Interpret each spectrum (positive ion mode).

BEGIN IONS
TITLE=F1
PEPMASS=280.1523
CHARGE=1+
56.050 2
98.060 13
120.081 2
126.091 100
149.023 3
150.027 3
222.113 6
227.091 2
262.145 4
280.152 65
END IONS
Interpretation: Likely formula C13H23NO4 ([M+Na]+, ion C13H23NNaO4+). This ion alone may not settle the call. RT 2.7 min.
Peak assignments: 98.060 C5H8NO+; 126.091 C7H12NO+; 280.152 precursor

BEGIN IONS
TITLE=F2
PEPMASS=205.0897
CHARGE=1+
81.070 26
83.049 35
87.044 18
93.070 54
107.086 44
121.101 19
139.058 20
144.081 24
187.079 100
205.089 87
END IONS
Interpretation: Ion formula C9H17O3S+; adduct and structure open. RT 2.9 min.
Peak assignments: 81.070 C6H9+; 83.049 C5H7O+; 87.044 C4H7O2+; 93.070 C7H9+; 107.086 C8H11+ loss of CH6O3S; 121.101 C9H13+ loss of H4O3S; 139.058 C8H11S+ loss of CH6O3; 187.079 C9H15O2S+ loss of H2O; 205.089 precursor

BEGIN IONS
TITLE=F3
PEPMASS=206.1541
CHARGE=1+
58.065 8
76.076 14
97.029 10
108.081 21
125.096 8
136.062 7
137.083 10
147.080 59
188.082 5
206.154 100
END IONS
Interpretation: Ion formula C13H20NO+; adduct and structure open. RT 2.6 min.
Peak assignments: 58.065 C3H8N+; 76.076 C3H10NO+; 108.081 C7H10N+ loss of C6H10O; 125.096 C8H13O+ loss of C5H7N; 137.083 C8H11NO+•; 147.080 C10H11O+ loss of C3H9N; 206.154 precursor

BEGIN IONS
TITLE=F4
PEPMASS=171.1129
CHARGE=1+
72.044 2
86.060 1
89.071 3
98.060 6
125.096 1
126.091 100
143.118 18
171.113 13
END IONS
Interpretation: Ion formula C8H15N2O2+; adduct and structure open. RT 2.6 min.
Peak assignments: 98.060 C5H8NO+ loss of C3H7NO; 126.091 C7H12NO+ loss of CH3NO; 143.118 C7H15N2O+ loss of CO; 171.113 precursor
Chance of each structure for C8H14N2O2 [M+H]+: 10% Levetiracetam, CCC(C(N)=O)N1CCCC1=O; 3% N-(3-formamidopropyl)but-2-enamide, CC=CC(=O)NCCCNC=O; 87% none of these

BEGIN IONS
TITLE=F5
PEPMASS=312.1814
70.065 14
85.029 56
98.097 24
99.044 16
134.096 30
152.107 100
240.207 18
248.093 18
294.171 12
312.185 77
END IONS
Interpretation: No annotation. RT 2.7 min.

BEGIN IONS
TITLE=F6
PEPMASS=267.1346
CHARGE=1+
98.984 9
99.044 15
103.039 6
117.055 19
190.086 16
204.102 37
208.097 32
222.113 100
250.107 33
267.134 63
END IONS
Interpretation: Ion formula C13H19N2O4+; adduct and structure open. RT 2.9 min.
Peak assignments: 99.044 C5H7O2+; 103.039 C4H7O3+; 117.055 C5H9O3+; 190.086 C11H12NO2+ loss of C2H7NO2; 204.102 C12H14NO2+ loss of CH5NO2; 208.097 C11H14NO3+ loss of C2H5NO; 222.113 C12H16NO3+ loss of CH3NO; 250.107 C13H16NO4+ loss of NH3; 267.134 precursor

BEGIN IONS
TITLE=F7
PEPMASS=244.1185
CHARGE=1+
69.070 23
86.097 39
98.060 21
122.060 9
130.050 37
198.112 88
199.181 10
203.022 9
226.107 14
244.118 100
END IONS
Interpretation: Ion formula C11H18NO5+; adduct and structure open. RT 2.8 min.
Peak assignments: 69.070 C5H9+; 86.097 C5H12N+; 98.060 C5H8NO+; 122.060 C7H8NO+; 130.050 C5H8NO3+; 198.112 C10H16NO3+ loss of CH2O2; 226.107 C11H16NO4+ loss of H2O; 244.118 precursor

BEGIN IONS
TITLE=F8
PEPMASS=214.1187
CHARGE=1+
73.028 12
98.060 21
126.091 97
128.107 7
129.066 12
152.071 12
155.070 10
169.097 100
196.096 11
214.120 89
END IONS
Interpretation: Likely formula C9H15N3O3 ([M+H]+, ion C9H16N3O3+). RT 2.7 min.
Peak assignments: 73.028 C3H5O2+; 98.060 C5H8NO+; 126.091 C7H12NO+ loss of C2H4N2O2; 128.107 C7H14NO+ loss of C2H2N2O2; 129.066 C5H9N2O2+ loss of C4H7NO; 152.071 C8H10NO2+ loss of CH6N2O; 155.070 C8H11O3+ loss of CH5N3; 169.097 C8H13N2O2+ loss of CH3NO; 214.120 precursor
Chance of each structure for C9H15N3O3 [M+H]+: 26% N'-[3-(2-oxopyrrolidin-1-yl)propyl]oxamide, NC(=O)C(=O)NCCCN1CCCC1=O; 74% none of these

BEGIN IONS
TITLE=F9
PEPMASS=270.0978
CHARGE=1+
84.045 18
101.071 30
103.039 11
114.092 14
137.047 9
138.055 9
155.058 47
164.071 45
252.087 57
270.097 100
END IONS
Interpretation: Likely formula C12H15NO6 ([M+H]+, ion C12H16NO6+). RT 2.9 min.
Peak assignments: 84.045 C4H6NO+; 103.039 C4H7O3+; 114.092 C6H12NO+; 137.047 C7H7NO2+•; 138.055 C7H8NO2+; 155.058 C7H9NO3+•; 164.071 C9H10NO2+; 252.087 C12H14NO5+ loss of H2O; 270.097 precursor

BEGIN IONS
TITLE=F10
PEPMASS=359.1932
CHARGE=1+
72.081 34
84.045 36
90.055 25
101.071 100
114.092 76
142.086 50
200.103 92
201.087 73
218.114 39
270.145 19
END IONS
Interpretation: Likely formula C15H26N4O6 ([M+H]+, ion C15H27N4O6+). RT 2.9 min.
Peak assignments: 72.081 C4H10N+; 84.045 C4H6NO+; 90.055 C3H8NO2+; 101.071 C4H9N2O+; 114.092 C6H12NO+; 142.086 C7H12NO2+; 200.103 C8H14N3O3+; 201.087 C8H13N2O4+; 218.114 C8H16N3O4+; 270.145 C12H20N3O4+ loss of C3H7NO2
Chance of each structure for C15H26N4O6 [M+H]+: 13% CC(=O)NC(C(=O)NC(CCC(N)=O)C(=O)NC(C)C(=O)O)C(C)C (in silico); 87% none of these

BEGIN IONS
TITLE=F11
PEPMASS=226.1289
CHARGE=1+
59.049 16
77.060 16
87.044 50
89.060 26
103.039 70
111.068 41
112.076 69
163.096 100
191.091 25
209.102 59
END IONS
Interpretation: Ion formula C8H20NO6+; adduct and structure open. RT 2.6 min.
Peak assignments: 59.049 C3H7O+; 77.060 C3H9O2+; 87.044 C4H7O2+; 89.060 C4H9O2+; 103.039 C4H7O3+; 163.096 C7H15O4+ loss of CH5NO2; 191.091 C8H15O5+ loss of H2O + NH3; 209.102 C8H17O6+ loss of NH3

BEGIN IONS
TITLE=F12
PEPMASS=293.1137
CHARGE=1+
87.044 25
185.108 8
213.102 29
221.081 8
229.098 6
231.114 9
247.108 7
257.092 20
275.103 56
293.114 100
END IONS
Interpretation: Ion formula C14H17N2O5+; adduct and structure open. RT 2.6 min.
Peak assignments: 87.044 C4H7O2+; 185.108 C12H13N2+; 213.102 C13H13N2O+ loss of CH4O4; 221.081 C12H13O4+ loss of C2H4N2O; 229.098 C13H13N2O2+ loss of CH2O2 + H2O; 231.114 C13H15N2O2+ loss of CH2O3; 247.108 C13H15N2O3+ loss of CH2O2; 257.092 C14H13N2O3+ loss of 2 H2O; 275.103 C14H15N2O4+ loss of H2O; 293.114 precursor
Chance of each structure for C14H16N2O5 [M+H]+: 18% O=C(O)C1C=CCC2=NC3C(C(=O)O)C=CCC3(O)NC21; 4% CC1=CC(O)(c2ccc[n+]([O-])c2C)C(C(=O)O)=C(C)N1O; 78% none of these

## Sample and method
Organism listed for the study: Cyanobacteria
Instrument: Q Exactive
Preparation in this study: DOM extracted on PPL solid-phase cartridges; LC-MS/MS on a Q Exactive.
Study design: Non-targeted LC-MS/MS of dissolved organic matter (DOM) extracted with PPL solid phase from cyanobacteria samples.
Extract: PPL solid phase extraction
Material: dissolved organic matter PPL extract
Title: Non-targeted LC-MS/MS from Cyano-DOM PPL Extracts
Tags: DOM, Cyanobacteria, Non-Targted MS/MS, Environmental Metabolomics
